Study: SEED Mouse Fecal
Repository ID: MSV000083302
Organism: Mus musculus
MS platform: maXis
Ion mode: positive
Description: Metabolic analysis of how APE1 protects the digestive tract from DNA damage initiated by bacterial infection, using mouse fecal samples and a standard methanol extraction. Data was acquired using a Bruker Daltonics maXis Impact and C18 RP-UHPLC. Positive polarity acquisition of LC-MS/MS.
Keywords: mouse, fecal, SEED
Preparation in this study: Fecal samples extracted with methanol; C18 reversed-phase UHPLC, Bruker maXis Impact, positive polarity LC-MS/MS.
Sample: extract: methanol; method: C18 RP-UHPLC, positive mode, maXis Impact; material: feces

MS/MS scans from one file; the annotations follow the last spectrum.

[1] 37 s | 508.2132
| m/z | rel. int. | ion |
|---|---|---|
| 84.0448 | 6 | C4H6NO+ |
| 86.0950 | 3 |  |
| 96.0446 | 30 | C5H6NO+ |
| 98.0609 | 4 | C5H8NO+ |
| 126.0551 | 100 | C6H8NO2+ |
| 127.0573 | 10 |  |
| 129.1031 | 4 |  |
| 138.0554 | 54 | C7H8NO2+ |
| 144.0660 | 26 | C6H10NO3+ |
| 145.0676 | 6 |  |
| 152.0696 | 4 | C8H10NO2+ |
| 162.0764 | 7 | C6H12NO4+ |
| 168.0658 | 15 | C8H10NO3+ |
| 182.0816 | 6 | C9H12NO3+ |
| 186.0740 | 15 | C8H12NO4+ |
| 187.0815 | 3 |  |
| 198.0755 | 5 | C9H12NO4+ |
| 204.0860 | 30 | C8H14NO5+ |
| 287.1286 | 8 | C17H19O4+ |
| 305.1346 | 29 | C12H21N2O7+ |
| 306.1398 | 5 |  |
| 312.1097 | 4 |  |
[2] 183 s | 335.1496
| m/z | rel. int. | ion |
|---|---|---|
| 105.0697 | 3 |  |
| 107.0496 | 2 |  |
| 119.0844 | 2 |  |
| 123.0438 | 68 | C7H7O2+ |
| 124.0479 | 4 |  |
| 129.0701 | 4 | C10H9+ |
| 135.0807 | 3 |  |
| 137.0599 | 11 | C8H9O2+ |
| 147.0801 | 3 |  |
| 149.0596 | 31 | C9H9O2+ |
| 150.0620 | 3 |  |
| 151.0755 | 4 |  |
| 160.0517 | 8 |  |
| 161.0595 | 10 | C10H9O2+ |
| 163.0752 | 26 | C10H11O2+ |
| 164.0780 | 3 |  |
| 175.0750 | 100 | C11H11O2+ |
| 176.0796 | 13 |  |
| 177.0884 | 3 |  |
| 189.0921 | 4 | C12H13O2+ |
| 193.0862 | 7 | C11H13O3+ |
| 299.1271 | 8 | C18H19O4+ loss of 2 H2O |
[3] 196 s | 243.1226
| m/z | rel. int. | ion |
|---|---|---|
| 86.0968 | 5 |  |
| 91.0541 | 24 | C7H7+ |
| 93.0690 | 5 | C7H9+ |
| 95.0499 | 5 | C6H7O+ |
| 105.0695 | 13 | C8H9+ |
| 107.0857 | 4 |  |
| 110.0718 | 19 |  |
| 117.0685 | 13 | C9H9+ |
| 119.0852 | 100 | C9H11+ |
| 120.0872 | 8 |  |
| 123.0803 | 6 |  |
| 125.0588 | 6 | C7H9O2+ |
| 133.1012 | 23 | C10H13+ |
| 137.0960 | 42 | C9H13O+ |
| 143.0859 | 6 | C11H11+ |
| 147.0833 | 4 |  |
| 147.1161 | 4 | C11H15+ loss of CH4O5 |
| 151.1124 | 4 | C10H15O+ loss of C2H4O4 |
| 161.0954 | 22 | C11H13O+ loss of CH6O4 |
| 165.0906 | 11 | C10H13O2+ loss of C2H6O3 |
| 167.0702 | 63 | C9H11O3+ loss of C3H8O2 |
| 179.1070 | 13 | C11H15O2+ loss of CH2O2 + H2O |
[4] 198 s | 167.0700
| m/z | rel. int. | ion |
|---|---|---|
| 77.0385 | 14 | C6H5+ loss of C3H6O3 |
| 78.0470 | 18 |  |
| 79.0541 | 10 | C6H7+ loss of C3H4O3 |
| 81.0671 | 7 |  |
| 82.0730 | 5 |  |
| 84.9602 | 21 |  |
| 91.0522 | 10 | C7H7+ loss of C2H4O3 |
| 94.0413 | 6 |  |
| 95.0496 | 8 | C6H7O+ loss of C3H4O2 |
| 105.0347 | 8 | C7H5O+ loss of C2H6O2 |
| 106.0425 | 9 |  |
| 109.0273 | 6 | C6H5O2+ loss of C3H6O |
| 121.0271 | 5 | C7H5O2+ loss of C2H6O |
| 122.0350 | 24 |  |
| 123.0439 | 100 | C7H7O2+ loss of C2H4O |
| 123.0797 | 12 |  |
| 124.0510 | 9 |  |
| 151.0393 | 23 | C8H7O3+ loss of CH4 |
| 152.0468 | 10 |  |
| 165.0695 | 7 |  |
| 167.0707 | 35 | C9H11O3+ (precursor) |
[5] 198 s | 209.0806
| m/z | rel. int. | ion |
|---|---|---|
| 79.0544 | 12 | C6H7+ |
| 81.0693 | 9 | C6H9+ |
| 91.0544 | 20 | C7H7+ |
| 93.0702 | 13 | C7H9+ |
| 95.0486 | 7 | C6H7O+ |
| 103.0543 | 6 | C8H7+ |
| 105.0710 | 26 | C8H9+ |
| 107.0521 | 7 |  |
| 107.0858 | 13 | C8H11+ |
| 109.0654 | 14 | C7H9O+ |
| 121.0642 | 22 | C8H9O+ loss of C3H4O3 |
| 123.0441 | 100 | C7H7O2+ loss of C4H6O2 |
| 124.0477 | 8 |  |
| 131.0852 | 14 | C10H11+ loss of CH2O4 |
| 133.1017 | 18 |  |
| 137.0592 | 5 | C8H9O2+ loss of C3H4O2 |
| 145.1010 | 7 |  |
| 149.0594 | 43 | C9H9O2+ loss of C2H4O2 |
| 149.0970 | 10 |  |
| 151.1116 | 13 |  |
| 165.0908 | 11 | C10H13O2+ loss of CO2 |
| 167.0695 | 26 | C9H11O3+ loss of C2H2O |
[6] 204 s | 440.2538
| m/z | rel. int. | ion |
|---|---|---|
| 72.0812 | 5 | C4H10N+ |
| 86.0964 | 15 | C5H12N+ |
| 107.0495 | 8 | C7H7O+ |
| 116.0710 | 7 | C5H10NO2+ |
| 120.0812 | 8 | C8H10N+ |
| 132.0652 | 18 | C5H10NO3+ |
| 143.1177 | 6 | C7H15N2O+ |
| 147.0438 | 57 | C9H7O2+ |
| 148.0474 | 6 |  |
| 149.0608 | 8 | C9H9O2+ |
| 187.1442 | 58 | C9H19N2O2+ |
| 206.1180 | 100 | C12H16NO2+ |
| 207.1204 | 13 |  |
| 215.1393 | 18 | C10H19N2O3+ |
| 220.1342 | 8 | C13H18NO2+ |
| 223.1443 | 7 | C12H19N2O2+ |
| 245.1470 | 9 | C11H21N2O4+ |
| 277.1910 | 20 |  |
| 278.1964 | 5 |  |
| 294.2165 | 32 | C16H28N3O2+ |
| 425.2437 | 11 |  |
| 440.2552 | 11 | C25H34N3O4+ (precursor) |
[7] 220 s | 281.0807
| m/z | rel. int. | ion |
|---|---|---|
| 115.0553 | 11 | C9H7+ |
| 144.0570 | 35 |  |
| 179.0845 | 12 | C14H11+ |
| 181.0605 | 12 |  |
| 189.0693 | 31 | C15H9+ loss of C2H4O4 |
| 190.0772 | 29 |  |
| 191.0854 | 65 | C15H11+ loss of C2H2O4 |
| 194.0728 | 22 |  |
| 201.0677 | 23 | C16H9+ loss of CH4O4 |
| 205.0654 | 13 | C15H9O+ loss of C2H4O3 |
| 207.0819 | 28 | C15H11O+ loss of C2H2O3 |
| 218.0732 | 50 |  |
| 219.0800 | 100 | C16H11O+ loss of CH2O3 |
| 220.0884 | 12 |  |
| 229.0764 | 37 |  |
| 234.0698 | 15 |  |
| 235.0762 | 34 | C16H11O2+ loss of CH2O2 |
| 236.0812 | 17 |  |
| 237.0896 | 21 | C16H13O2+ loss of CO2 |
| 247.0875 | 11 |  |
| 263.0715 | 57 | C17H11O3+ loss of H2O |
| 279.0782 | 11 |  |
[8] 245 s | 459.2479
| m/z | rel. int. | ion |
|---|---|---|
| 86.0965 | 28 | C5H12N+ |
| 103.1231 | 6 | C5H15N2+ |
| 107.0855 | 3 |  |
| 119.0835 | 3 |  |
| 120.0792 | 6 | C8H10N+ |
| 123.0405 | 3 |  |
| 130.0833 | 3 |  |
| 137.0592 | 71 | C8H9O2+ |
| 138.0621 | 4 |  |
| 151.0750 | 4 | C9H11O2+ |
| 179.0706 | 12 | C10H11O3+ |
| 180.1019 | 3 |  |
| 215.1397 | 4 |  |
| 249.1221 | 4 |  |
| 264.1593 | 37 | C15H22NO3+ |
| 265.1607 | 5 |  |
| 267.1171 | 3 |  |
| 281.1857 | 100 |  |
| 282.1882 | 19 |  |
| 321.1363 | 3 |  |
| 457.2506 | 6 |  |
| 459.2429 | 10 | C25H35N2O6+ (precursor) |
[9] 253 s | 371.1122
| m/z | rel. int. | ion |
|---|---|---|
| 137.0583 | 9 | C8H9O2+ |
| 163.0386 | 18 | C9H7O3+ |
| 179.0330 | 10 | C9H7O4+ |
| 181.0491 | 14 | C9H9O4+ |
| 203.0688 | 14 | C12H11O3+ |
| 223.0598 | 14 | C11H11O5+ |
| 233.0799 | 20 | C13H13O4+ |
| 283.0956 | 16 | C17H15O4+ loss of C3H4O3 |
| 296.0654 | 8 |  |
| 297.0740 | 6 | C17H13O5+ loss of C3H6O2 |
| 310.0823 | 11 |  |
| 311.0906 | 100 | C18H15O5+ loss of C2H4O2 |
| 312.0948 | 18 |  |
| 313.0708 | 10 | C17H13O6+ loss of C3H6O |
| 313.1013 | 7 |  |
| 325.1081 | 9 | C19H17O5+ loss of CH2O2 |
| 328.0952 | 22 |  |
| 339.0861 | 11 | C19H15O6+ loss of CH4O |
| 355.0804 | 7 | C19H15O7+ loss of CH4 |
| 356.0883 | 17 |  |
| 369.2270 | 12 |  |
| 371.1115 | 84 | C20H19O7+ (precursor) |
[10] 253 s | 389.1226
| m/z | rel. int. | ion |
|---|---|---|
| 107.0487 | 9 | C7H7O+ |
| 121.0639 | 14 | C8H9O+ |
| 133.0284 | 8 | C8H5O2+ |
| 135.0437 | 8 | C8H7O2+ |
| 137.0593 | 11 | C8H9O2+ |
| 149.0591 | 84 | C9H9O2+ |
| 150.0659 | 18 |  |
| 161.0598 | 53 | C10H9O2+ |
| 163.0387 | 16 | C9H7O3+ |
| 181.0497 | 22 | C9H9O4+ |
| 195.0645 | 17 | C10H11O4+ |
| 203.0695 | 14 | C12H11O3+ |
| 223.0610 | 11 | C11H11O5+ |
| 283.0959 | 13 | C17H15O4+ |
| 310.0835 | 11 |  |
| 311.0912 | 100 | C18H15O5+ loss of C2H6O3 |
| 312.0945 | 20 |  |
| 313.1041 | 8 | C18H17O5+ loss of C2H4O3 |
| 328.0938 | 21 |  |
| 356.0864 | 11 |  |
| 371.1119 | 65 | C20H19O7+ loss of H2O |
| 372.1150 | 14 |  |
[11] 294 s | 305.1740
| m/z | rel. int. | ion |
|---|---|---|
| 111.0448 | 7 | C6H7O2+ |
| 119.0850 | 9 | C9H11+ |
| 123.0788 | 9 |  |
| 135.0795 | 25 | C9H11O+ |
| 148.0746 | 11 |  |
| 149.0954 | 10 | C10H13O+ |
| 151.0746 | 100 | C9H11O2+ |
| 161.0968 | 11 | C11H13O+ |
| 163.0745 | 10 | C10H11O2+ |
| 163.1103 | 10 | C11H15O+ |
| 165.0898 | 10 | C10H13O2+ |
| 175.0745 | 12 | C11H11O2+ |
| 176.0833 | 18 |  |
| 177.0918 | 22 | C11H13O2+ |
| 180.1020 | 8 |  |
| 188.0815 | 10 |  |
| 189.0905 | 97 | C12H13O2+ |
| 190.0962 | 16 |  |
| 191.1052 | 56 | C12H15O2+ |
| 203.1063 | 41 | C13H15O2+ |
| 215.1070 | 9 | C14H15O2+ loss of C4H10O2 |
| 217.1203 | 14 | C14H17O2+ loss of C4H8O2 |
[12] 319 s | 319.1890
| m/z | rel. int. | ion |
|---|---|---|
| 95.0842 | 6 | C7H11+ |
| 107.0840 | 7 | C8H11+ |
| 109.1017 | 8 | C8H13+ |
| 119.0856 | 9 | C9H11+ |
| 123.0448 | 5 | C7H7O2+ |
| 123.0802 | 6 |  |
| 131.0878 | 5 |  |
| 133.1006 | 5 | C10H13+ |
| 137.0952 | 17 | C9H13O+ |
| 149.0948 | 23 | C10H13O+ |
| 163.1105 | 6 | C11H15O+ |
| 165.0903 | 100 | C10H13O2+ |
| 166.0922 | 10 |  |
| 175.1104 | 10 | C12H15O+ |
| 177.0881 | 18 | C11H13O2+ |
| 189.0911 | 9 | C12H13O2+ |
| 201.1280 | 5 | C14H17O+ |
| 203.1056 | 47 | C13H15O2+ |
| 204.1101 | 10 |  |
| 213.1242 | 6 | C15H17O+ |
| 283.1693 | 8 | C19H23O2+ loss of 2 H2O |
| 301.1783 | 6 | C19H25O3+ loss of H2O |
[13] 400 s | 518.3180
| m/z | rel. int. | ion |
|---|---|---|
| 86.0948 | 2 |  |
| 104.1067 | 11 | C5H14NO+ |
| 111.0817 | 2 |  |
| 123.0389 | 2 |  |
| 123.0797 | 3 |  |
| 124.9988 | 5 |  |
| 133.1010 | 2 |  |
| 137.0565 | 2 |  |
| 146.9810 | 8 | C2H5NaO4P+ |
| 147.1153 | 2 |  |
| 176.9913 | 2 |  |
| 181.0837 | 2 |  |
| 184.0716 | 100 |  |
| 185.0761 | 3 |  |
| 223.0918 | 2 |  |
| 255.1172 | 3 |  |
| 313.2702 | 5 | C19H37O3+ |
| 459.2444 | 27 | C21H41NaO7P+ loss of C3H9N |
| 460.2460 | 6 |  |
| 461.2522 | 2 |  |
| 515.3278 | 4 |  |
| 518.3159 | 5 | C24H50NNaO7P+ (precursor) |
[14] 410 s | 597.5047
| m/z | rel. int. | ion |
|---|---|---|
| 83.0840 | 21 | C6H11+ |
| 95.0849 | 21 | C7H11+ |
| 97.1003 | 39 | C7H13+ |
| 109.0997 | 21 | C8H13+ |
| 111.1165 | 38 | C8H15+ |
| 123.0398 | 16 |  |
| 123.1160 | 17 | C9H15+ |
| 133.1000 | 29 | C10H13+ |
| 135.1152 | 18 | C10H15+ |
| 147.1157 | 22 | C11H15+ |
| 149.1327 | 18 | C11H17+ |
| 151.1099 | 16 | C10H15O+ |
| 161.1316 | 33 | C12H17+ |
| 165.0895 | 32 | C10H13O2+ |
| 165.1275 | 22 | C11H17O+ |
| 175.1465 | 26 | C13H19+ |
| 179.1406 | 27 | C12H19O+ |
| 179.1771 | 16 | C13H23+ |
| 207.1717 | 15 | C14H23O+ |
| 245.2244 | 62 | C18H29+ |
| 263.2356 | 100 | C18H31O+ |
| 281.2439 | 25 | C18H33O2+ |
[15] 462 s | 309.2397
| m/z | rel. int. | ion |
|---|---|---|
| 79.0545 | 22 | C6H7+ |
| 81.0328 | 39 | C5H5O+ |
| 81.0686 | 38 | C6H9+ |
| 91.0530 | 31 | C7H7+ |
| 93.0695 | 41 | C7H9+ |
| 95.0472 | 32 | C6H7O+ |
| 95.0838 | 37 | C7H11+ |
| 105.0694 | 39 | C8H9+ |
| 107.0850 | 36 | C8H11+ |
| 109.0637 | 22 | C7H9O+ |
| 109.1003 | 48 | C8H13+ |
| 119.0841 | 28 | C9H11+ |
| 131.0825 | 20 |  |
| 133.1001 | 41 | C10H13+ |
| 135.1152 | 28 | C10H15+ |
| 147.1156 | 32 | C11H15+ |
| 151.1095 | 100 | C10H15O+ |
| 161.1307 | 40 | C12H17+ |
| 163.1096 | 26 |  |
| 165.1248 | 39 | C11H17O+ |
| 179.1420 | 40 | C12H19O+ |
| 277.2137 | 38 | C18H29O2+ loss of CH4O |
[16] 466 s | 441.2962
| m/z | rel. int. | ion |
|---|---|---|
| 95.0850 | 7 | C7H11+ |
| 107.0839 | 8 | C8H11+ |
| 109.1013 | 8 | C8H13+ |
| 121.0997 | 6 | C9H13+ |
| 123.0409 | 13 |  |
| 123.0786 | 24 |  |
| 135.0782 | 6 | C9H11O+ |
| 137.0596 | 6 | C8H9O2+ |
| 149.0943 | 22 | C10H13O+ |
| 151.0737 | 100 | C9H11O2+ |
| 152.0790 | 7 |  |
| 163.0710 | 6 |  |
| 165.0524 | 9 | C9H9O3+ |
| 165.0880 | 6 |  |
| 177.0883 | 15 | C11H13O2+ |
| 179.0652 | 9 |  |
| 181.0811 | 8 |  |
| 191.1048 | 44 | C12H15O2+ |
| 197.0767 | 8 |  |
| 205.1195 | 16 | C13H17O2+ |
| 237.1127 | 10 | C13H17O4+ |
| 251.1236 | 7 | C14H19O4+ |
[17] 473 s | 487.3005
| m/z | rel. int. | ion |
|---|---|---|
| 81.0695 | 5 | C6H9+ |
| 93.0684 | 5 | C7H9+ |
| 95.0850 | 5 | C7H11+ |
| 109.0997 | 8 | C8H13+ |
| 121.1008 | 7 | C9H13+ |
| 123.0409 | 9 |  |
| 123.0775 | 5 |  |
| 123.1153 | 12 | C9H15+ |
| 135.1146 | 8 | C10H15+ |
| 151.0735 | 6 | C9H11O2+ |
| 151.1108 | 6 | C10H15O+ |
| 169.0844 | 9 | C9H13O3+ |
| 181.0827 | 7 |  |
| 195.1002 | 8 | C11H15O3+ |
| 197.0787 | 100 | C10H13O4+ |
| 198.0821 | 16 |  |
| 209.0775 | 10 | C11H13O4+ |
| 221.0775 | 5 | C12H13O4+ |
| 231.0981 | 8 | C14H15O3+ |
| 232.1025 | 5 |  |
| 235.0936 | 7 | C13H15O4+ |
| 237.1097 | 8 | C13H17O4+ |
[18] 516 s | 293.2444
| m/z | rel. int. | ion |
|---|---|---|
| 67.0546 | 24 | C5H7+ |
| 79.0544 | 13 | C6H7+ |
| 81.0699 | 79 | C6H9+ |
| 83.0863 | 9 | C6H11+ |
| 91.0538 | 12 | C7H7+ |
| 93.0690 | 23 | C7H9+ |
| 95.0841 | 100 | C7H11+ |
| 105.0690 | 15 | C8H9+ |
| 109.0995 | 66 | C8H13+ |
| 119.0848 | 13 | C9H11+ |
| 121.0988 | 10 | C9H13+ |
| 123.1152 | 26 | C9H15+ |
| 131.0838 | 9 | C10H11+ |
| 133.1004 | 11 | C10H13+ |
| 135.1153 | 20 | C10H15+ |
| 137.1300 | 8 | C10H17+ |
| 145.0988 | 12 | C11H13+ |
| 149.1319 | 10 | C11H17+ |
| 159.1141 | 15 |  |
| 161.1313 | 9 | C12H17+ |
| 187.1489 | 10 |  |
| 261.2184 | 8 | C18H29O+ loss of CH4O |

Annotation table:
1 (508.2132): Ion C20H34N3O12+, likely [M+H]+ of C20H33N3O12; structure open.
Ranked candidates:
(NAG)(MUR)-A, CC(=O)NC1C(OC2C(CO)OC(O)C(N)C2OC(C)C(=O)NC(C)C(=O)O)OC(CO)C(O)C1O as [M+H-H2O]+: 0.09
CC(=O)NC1C(O)OC(CO)C(O)C1OC(C)C(=O)NC(C)C(=O)NC(CCCC(=O)O)C(=O)O as [M+H]+ (in silico): 0.05
CC(=O)NC1C(OC2C3COC(O3)C(N)C2OC(C)C(=O)NC(C)C(=O)O)OC(CO)C(O)C1O as [M+H]+ (in silico): 0.04
(G)(NAM)-A, CC(=O)NC1C(O)OC(CO)C(OC2OC(CO)C(O)C(O)C2N)C1OC(C)C(=O)NC(C)C(=O)O as [M+H-H2O]+: 0.03
not listed: 0.79
2 (335.1496): Ion C18H23O6+, likely [M+H]+ of C18H22O6; structure open.
3 (243.1226): Ion C12H19O5+, likely [M+H]+ of C12H18O5; structure open.
4 (167.0700): The ion is C9H11O3+.
5 (209.0806): The ion is C11H13O4+.
6 (440.2538): Ion C25H34N3O4+, likely [M+H]+ of C25H33N3O4; structure open. Likely class: Cinnamic acids and derivatives.
Ranked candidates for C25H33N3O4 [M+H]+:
NCCCCN(CCCNC(=O)CCc1ccc(O)cc1)C(=O)C=Cc1ccc(O)cc1 (in silico): 0.13
O=C(C=Cc1ccc(O)cc1)NCCCCNCCCNC(=O)CCc1ccc(O)cc1 (in silico): 0.09
not listed: 0.78
7 (281.0807): The ion is C17H13O4+. Likely class: Naphthalenes.
8 (459.2479): Ion C25H35N2O6+, likely [M+H]+ of C25H34N2O6; structure open. Likely class: Phenols.
Ranked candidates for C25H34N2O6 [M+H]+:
COc1cc(CCC(=O)NCCCCCNC(=O)CCc2ccc(O)c(OC)c2)ccc1O (in silico): 0.18
COc1ccc(CCC(=O)NCCCCCNC(=O)CCc2ccc(OC)c(O)c2)cc1O (in silico): 0.03
not listed: 0.79
9 (371.1122): The ion is C20H19O7+.
10 (389.1226): Ion C20H21O8+, likely [M+H]+ of C20H20O8; structure open.
11 (305.1740): The ion is C18H25O4+.
12 (319.1890): Ion C19H27O4+, likely [M+H]+ of C19H26O4; structure open.
13 (518.3180): The ion is C24H50NNaO7P+. Likely class: Glycerophospholipids.
14 (597.5047): The ion is C36H69O6+.
15 (309.2397): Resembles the [M+H]+ spectrum of FA 18:3;O (m/z 295.2268); the precursor differs by +CH2. Likely C19H32O3, observed as [M+H]+. The link is tentative.
16 (441.2962): The ion is C28H41O4+. Likely class: Prenol lipids.
Ranked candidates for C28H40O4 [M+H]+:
13'-carboxy-gamma-tocotrienol, CC(=CCCC(C)=CCCC1(C)CCc2cc(O)c(C)c(C)c2O1)CCC=C(C)C(=O)O: 0.32
CC(=CCCC(C)=CCCC1(C)CCc2c(C)c(O)cc(C)c2O1)CCC=C(C)C(=O)O: 0.05
not listed: 0.63
17 (487.3005): The ion is C29H43O6+. Likely class: Prenol lipids.
18 (293.2444): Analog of FA 18:3 ethyl ester; mass difference -14.0157, -CH2. Ion C19H33O2+, neutral C19H32O2. Likely change: one CH2 fewer (demethylated form or lower homolog). Treat the relationship as a lead only.
